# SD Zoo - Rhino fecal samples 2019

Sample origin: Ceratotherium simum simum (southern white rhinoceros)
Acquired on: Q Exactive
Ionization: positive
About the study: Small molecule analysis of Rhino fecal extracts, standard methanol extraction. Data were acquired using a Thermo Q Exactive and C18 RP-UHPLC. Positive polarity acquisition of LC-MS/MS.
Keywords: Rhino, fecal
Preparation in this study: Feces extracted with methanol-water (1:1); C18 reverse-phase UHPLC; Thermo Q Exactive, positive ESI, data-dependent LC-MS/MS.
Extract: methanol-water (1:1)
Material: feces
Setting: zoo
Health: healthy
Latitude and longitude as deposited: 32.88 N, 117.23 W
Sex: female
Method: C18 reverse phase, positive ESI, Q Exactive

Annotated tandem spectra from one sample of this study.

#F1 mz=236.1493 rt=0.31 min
236.1496 : 1000 "C10H22NO5+ precursor"
58.0656 : 48 "C3H8N+"
87.0442 : 35 "C4H7O2+"
60.0813 : 33 "C3H10N+"
57.0341 : 24 "C3H5O+"
218.1031 : 24
75.0443 : 23 "C3H7O2+"
59.0735 : 22
131.0705 : 16 "C6H11O3+"
200.0921 : 11
218.9308 : 10
85.0287 : 9 "C4H5O2+"
218.1387 : 9 "C10H20NO4+ (H2O lost)"
144.1021 : 9 "C7H14NO2+ (C3H8O3 lost)"
156.9752 : 7
103.0393 : 7 "C4H7O3+"
182.0805 : 6
86.0604 : 6 "C4H8NO+"
105.0547 : 6 "C4H9O3+"
101.0599 : 5 "C5H9O2+"
84.0809 : 5 "C5H10N+"
Assignment: Ion formula C10H22NO5+; adduct and structure open. Class: Carboxylic acids and derivatives. Estimated probability 0.99.

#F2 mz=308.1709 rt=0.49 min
308.1715 : 1000 "C13H26NO7+ precursor"
262.1650 : 932 "C12H24NO5+ (CH2O2 lost)"
170.1177 : 665 "C9H16NO2+"
158.1177 : 538 "C8H16NO2+"
104.0707 : 505 "C4H10NO2+"
140.1074 : 244 "C8H14NO+"
216.1234 : 197 "C10H18NO4+ (C3H8O3 lost)"
204.1230 : 112 "C9H18NO4+"
244.1544 : 110 "C12H22NO4+ (CH2O2 + H2O lost)"
95.0858 : 91 "C7H11+"
186.1124 : 69 "C9H16NO3+"
84.0809 : 67 "C5H10N+"
290.1605 : 62 "C13H24NO6+ (H2O lost)"
196.1332 : 57 "C11H18NO2+"
263.1681 : 56
97.1011 : 49 "C7H13+"
226.1432 : 46 "C12H20NO3+ (CH6O4 lost)"
56.0500 : 46 "C3H6N+"
86.0603 : 45 "C4H8NO+"
86.0966 : 42 "C5H12N+"
57.0341 : 42 "C3H5O+"
88.0397 : 42 "C3H6NO2+"
55.0548 : 40 "C4H7+"
261.0846 : 37
141.1105 : 37
130.0857 : 37
185.9760 : 36
198.1123 : 33
152.1079 : 32
132.1039 : 32
Assignment: C13H26NO7+; most likely C13H25NO7 as [M+H]+. No structure assigned. Class: Carboxylic acids and derivatives. Estimated probability 0.98.
Structure candidates for C13H25NO7 [M+H]+, most likely first: O=C(O)CCCCCCC(NCC(O)C(O)CO)C(=O)O (in silico) 0.22; other 0.78

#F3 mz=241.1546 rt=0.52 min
241.1547 : 1000 "C12H21N2O3+ precursor"
141.1021 : 211 "C7H13N2O+"
224.0896 : 87
55.0547 : 71 "C4H7+"
101.0598 : 59 "C5H9O2+"
84.0807 : 59 "C5H10N+"
152.0708 : 54 "C8H10NO2+ (C4H11NO lost)"
87.0443 : 46 "C4H7O2+"
112.0372 : 45
153.0516 : 44
146.0924 : 38
97.0763 : 34 "C5H9N2+"
100.0756 : 33 "C5H10NO+"
224.1638 : 33
222.1114 : 32
180.1018 : 32 "C10H14NO2+ (C2H7NO lost)"
223.1443 : 31 "C12H19N2O2+ (H2O lost)"
82.0653 : 30 "C5H8N+"
90.0047 : 29
102.0607 : 29
86.0601 : 28 "C4H8NO+"
98.0600 : 27 "C5H8NO+"
130.0865 : 24 "C6H12NO2+"
70.0655 : 23 "C4H8N+"
Assignment: Ion formula C12H21N2O3+; adduct and structure open. Estimated probability 0.93.

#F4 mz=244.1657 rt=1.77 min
244.1658 : 1000 "C11H22N3O3+ precursor"
102.0913 : 339 "C5H12NO+"
226.1555 : 328 "C11H20N3O2+ (H2O lost)"
123.1168 : 141 "C9H15+"
227.0238 : 104
87.0443 : 101 "C4H7O2+"
72.0811 : 92 "C4H10N+"
121.0288 : 68 "C7H5O2+"
230.0405 : 60
103.0950 : 59
62.0605 : 47 "C2H8NO+"
62.9731 : 38
Assignment: Tentative composition C11H22N3O3+. Estimated probability 0.77.

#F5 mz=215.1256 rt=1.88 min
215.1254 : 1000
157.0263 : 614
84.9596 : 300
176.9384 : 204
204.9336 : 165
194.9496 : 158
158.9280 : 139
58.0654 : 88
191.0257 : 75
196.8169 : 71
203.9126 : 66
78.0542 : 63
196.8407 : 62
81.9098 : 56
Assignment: No annotation.

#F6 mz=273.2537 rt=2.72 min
256.2272 : 1000 "C15H30NO2+ (NH3 lost)"
72.0811 : 934 "C4H10N+"
273.2541 : 402 "C15H33N2O2+ precursor"
88.0756 : 112 "C4H10NO+"
202.1804 : 90 "C11H24NO2+ (C4H9N lost)"
257.2314 : 85
163.0387 : 65
102.9286 : 58
80.0968 : 57
72.9488 : 55
70.8874 : 54
102.0792 : 50
101.0605 : 49 "C5H9O2+"
Assignment: Ion formula C15H33N2O2+; adduct and structure open. Estimated probability 1.00.

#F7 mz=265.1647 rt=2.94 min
59.0497 : 1000 "C3H7O+"
131.0702 : 662 "C6H11O3+"
247.1328 : 123
117.0713 : 72
103.0751 : 68 "C5H11O2+"
119.0859 : 66 "C9H11+"
121.1011 : 65 "C9H13+"
57.0704 : 56 "C4H9+"
57.9222 : 53
Assignment: C12H25O6+; most likely C12H24O6 as [M+H]+. No structure assigned. Estimated probability 0.96.
Structure candidates for C12H24O6 [M+H]+, most likely first: CC(O)COC(C)COC(C)COC(C)C(=O)O (in silico) 0.16; 2-[2-(2-hydroxypropoxy)propoxy]propyl 2-hydroxypropanoate, CC(O)COC(C)COC(C)COC(=O)C(C)O 0.11; CC(CO)OCC(C)OCC(C)OCC(O)C=O 0.03; other 0.70

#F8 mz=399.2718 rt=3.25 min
399.2721 : 1000 "C20H40NaO6+ precursor"
381.2613 : 116 "C20H38NaO5+ (H2O lost)"
197.1150 : 58 "C9H18NaO3+"
103.0390 : 40 "C4H7O3+"
225.1454 : 31 "C11H22NaO3+"
232.8780 : 21
Assignment: Ion formula C20H40NaO6+; adduct and structure open. Estimated probability 0.96.

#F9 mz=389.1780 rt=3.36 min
389.1780 : 1000 "C16H30NaO9+ precursor"
317.1576 : 727 "C13H26NaO7+ (C3H4O2 lost)"
318.1581 : 55
259.1516 : 52 "C11H24NaO5+"
259.1145 : 40 "C10H20NaO6+"
331.1725 : 32 "C14H28NaO7+ (C2H2O2 lost)"
369.0712 : 29
135.9873 : 28
135.8308 : 25
288.3228 : 25
101.9501 : 21
Assignment: C16H30NaO9+; most likely C16H30O9 as [M+Na]+. No structure assigned. Class: Carboxylic acids and derivatives. Estimated probability 0.95.
Structure candidates for C16H30O9 [M+Na]+, most likely first: C=COCCOCCOCCOCCOCCOCCOCC(=O)O 0.15; other 0.85

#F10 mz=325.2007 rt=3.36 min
325.1999 : 1000 "C18H29O5+ precursor"
307.1904 : 316 "C18H27O4+ (H2O lost)"
249.0429 : 280
307.1530 : 235
81.0698 : 184 "C6H9+"
289.1804 : 180 "C18H25O3+ (2 H2O lost)"
109.0647 : 175 "C7H9O+"
121.0645 : 158 "C8H9O+"
121.1011 : 156 "C9H13+"
56.9652 : 154
69.0702 : 145 "C5H9+"
97.0648 : 144 "C6H9O+"
57.0341 : 138 "C3H5O+"
93.0699 : 137 "C7H9+"
95.0858 : 133 "C7H11+"
306.1704 : 133
91.0545 : 132 "C7H7+"
79.0544 : 130 "C6H7+"
263.1606 : 129
308.1846 : 127
173.0974 : 127
151.1109 : 126 "C10H15O+"
123.0804 : 122 "C8H11O+"
124.0087 : 116
135.0800 : 112 "C9H11O+"
135.1181 : 108
67.0543 : 104 "C5H7+"
107.0856 : 104 "C8H11+"
123.1164 : 102 "C9H15+"
119.0859 : 97 "C9H11+"
57.0416 : 88
55.0550 : 81 "C4H7+"
Assignment: Ion formula C18H29O5+; adduct and structure open. Estimated probability 0.98.
Structure candidates for C18H28O5 [M+H]+, most likely first: Hymeglusin, CC(=CC(=O)O)C=C(C)CC(C)CCCCC1OC(=O)C1CO 0.17; other 0.83

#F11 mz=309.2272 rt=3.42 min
59.0497 : 1000 "C3H7O+"
117.0912 : 217 "C6H13O2+"
291.1949 : 82
57.0340 : 72 "C3H5O+"
81.0701 : 66 "C6H9+"
95.0490 : 58 "C6H7O+"
273.1859 : 57
109.0648 : 55 "C7H9O+"
123.0805 : 51 "C8H11O+"
99.0804 : 45 "C6H11O+"
93.0700 : 38
163.1122 : 33
95.0858 : 32
145.1015 : 31
91.0544 : 28
175.1332 : 28
121.1010 : 27
69.0703 : 27
135.1172 : 26
79.0545 : 25
107.0855 : 25
105.0698 : 24
97.0647 : 23
125.0962 : 23
83.0494 : 22
67.0547 : 22
135.0799 : 22
115.0752 : 21
109.1013 : 20
165.0908 : 19
60.0530 : 18
147.1175 : 18
119.0857 : 16
131.0856 : 16
111.0803 : 16
159.1169 : 16
Assignment: C15H33O6+; most likely C15H32O6 as [M+H]+. No structure assigned. Class: Organooxygen compounds. Estimated probability 0.91.
Structure candidates for C15H32O6 [M+H]+, most likely first: PPG (5), CC(O)COC(C)COC(C)COC(C)COC(C)CO 0.28; CC(O)COCC(C)OC(C)COCC(C)OC(C)CO 0.08; CC(O)COC(C)COCC(C)OCC(C)OCC(C)O 0.04; OCCCOCCCOCCCOCCCOCCCO 0.03; other 0.57

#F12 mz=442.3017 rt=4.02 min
117.0546 : 1000 "C5H9O3+"
59.0496 : 921 "C3H7O+"
117.0907 : 201 "C6H13O2+"
175.0961 : 117 "C8H15O4+"
123.0417 : 75
175.1331 : 61 "C9H19O3+"
91.9580 : 41
67.9652 : 37
Assignment: C20H44NO9+; most likely C20H40O9 as [M+NH4]+. No structure assigned. Estimated probability 0.94.

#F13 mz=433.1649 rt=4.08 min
415.1537 : 1000 "C26H23O5+ (H2O lost)"
175.0753 : 553 "C11H11O2+"
397.1439 : 273 "C26H21O4+ (2 H2O lost)"
416.1582 : 198
253.0866 : 72 "C16H13O3+"
133.0650 : 59 "C9H9O+"
420.8288 : 56
123.0415 : 55
173.9288 : 54
234.1502 : 53
57.0893 : 41
Assignment: Formula only (level 4): ion C26H25O6+; adduct uncertain.

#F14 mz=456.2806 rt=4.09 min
131.0702 : 1000 "C6H11O3+"
59.0496 : 767 "C3H7O+"
103.0754 : 203 "C5H11O2+"
146.0925 : 116
117.0546 : 64 "C5H9O3+"
446.8663 : 61
123.0418 : 58
400.1928 : 50
Assignment: C20H42NO10+; most likely C20H38O10 as [M+NH4]+. No structure assigned. Estimated probability 0.93.

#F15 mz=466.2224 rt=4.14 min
133.0648 : 1000 "C9H9O+"
413.1741 : 153 "C27H25O4+ (2 H2O + NH3 lost)"
145.0643 : 103 "C10H9O+"
134.0678 : 74
86.0143 : 63
202.9359 : 63
400.7015 : 62
104.9569 : 61
66.0979 : 56
Assignment: C27H32NO6+; most likely C27H28O6 as [M+NH4]+. No structure assigned. Estimated probability 0.94.

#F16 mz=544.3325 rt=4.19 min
131.0704 : 1000 "C6H11O3+"
59.0496 : 550 "C3H7O+"
103.0752 : 106 "C5H11O2+"
123.0414 : 82
103.0393 : 67 "C4H7O3+"
84.0808 : 65
117.0910 : 62 "C6H13O2+"
295.7350 : 52
196.0905 : 51
443.9562 : 51
140.0682 : 50
Assignment: C24H50NO12+; most likely C24H46O12 as [M+NH4]+. No structure assigned. Class: Carboxylic acids and derivatives. Estimated probability 0.98.

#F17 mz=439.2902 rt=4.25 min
131.0703 : 1000 "C6H11O3+"
59.0496 : 917 "C3H7O+"
103.0754 : 206 "C5H11O2+"
117.0910 : 48 "C6H13O2+"
175.1324 : 40 "C9H19O3+"
209.0801 : 33
118.0851 : 29
57.0340 : 26
122.1312 : 26
91.8636 : 23
Assignment: C21H43O9+; most likely C21H42O9 as [M+H]+. No structure assigned. Class: Organooxygen compounds. Estimated probability 0.98.
Structure candidates for C21H42O9 [M+H]+, most likely first: CC(O)COC(C)COC(C)COC(C)COC(C)COC(C)COC(C)C(=O)O (in silico) 0.17; CC(O)COC(C)COC(C)COC(C)COC(C)COC(C)COCCC(=O)O 0.08; other 0.75

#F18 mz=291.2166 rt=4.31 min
57.0340 : 1000 "C3H5O+"
273.1850 : 267
59.0496 : 233 "C3H7O+"
81.0701 : 172 "C6H9+"
157.1221 : 148 "C9H17O2+"
173.1326 : 146 "C13H17+"
99.0804 : 115 "C6H11O+"
107.0855 : 114 "C8H11+"
93.0698 : 114 "C7H9+"
133.1012 : 102 "C10H13+"
135.0800 : 98 "C9H11O+"
95.0856 : 97 "C7H11+"
105.0697 : 95 "C8H9+"
115.0755 : 91 "C6H11O2+"
161.0961 : 91
245.1896 : 88
119.0855 : 83 "C9H11+"
131.0854 : 77 "C10H11+"
219.1380 : 76
121.1012 : 74 "C9H13+"
55.0548 : 73 "C4H7+"
255.1745 : 72
145.1013 : 72 "C11H13+"
109.0648 : 71 "C7H9O+"
123.0805 : 70 "C8H11O+"
79.0544 : 70 "C6H7+"
149.0963 : 69 "C10H13O+"
183.1171 : 69
67.0546 : 65 "C5H7+"
121.0646 : 64 "C8H9O+"
157.1011 : 62 "C12H13+"
83.0855 : 54 "C6H11+"
263.2012 : 53
237.1640 : 52
91.0543 : 52 "C7H7+"
117.0701 : 52 "C9H9+"
Assignment: C15H31O5+; most likely C15H30O5 as [M+H]+. No structure assigned. Estimated probability 0.94.
Structure candidates for C15H30O5 [M+H]+, most likely first: C=CCOCC(C)OCC(C)OCC(C)OCC(C)O 0.25; 2-[2-[2-(2-prop-2-enoxypropoxy)propoxy]propoxy]propan-1-ol, C=CCOC(C)COC(C)COC(C)COC(C)CO 0.09; other 0.66
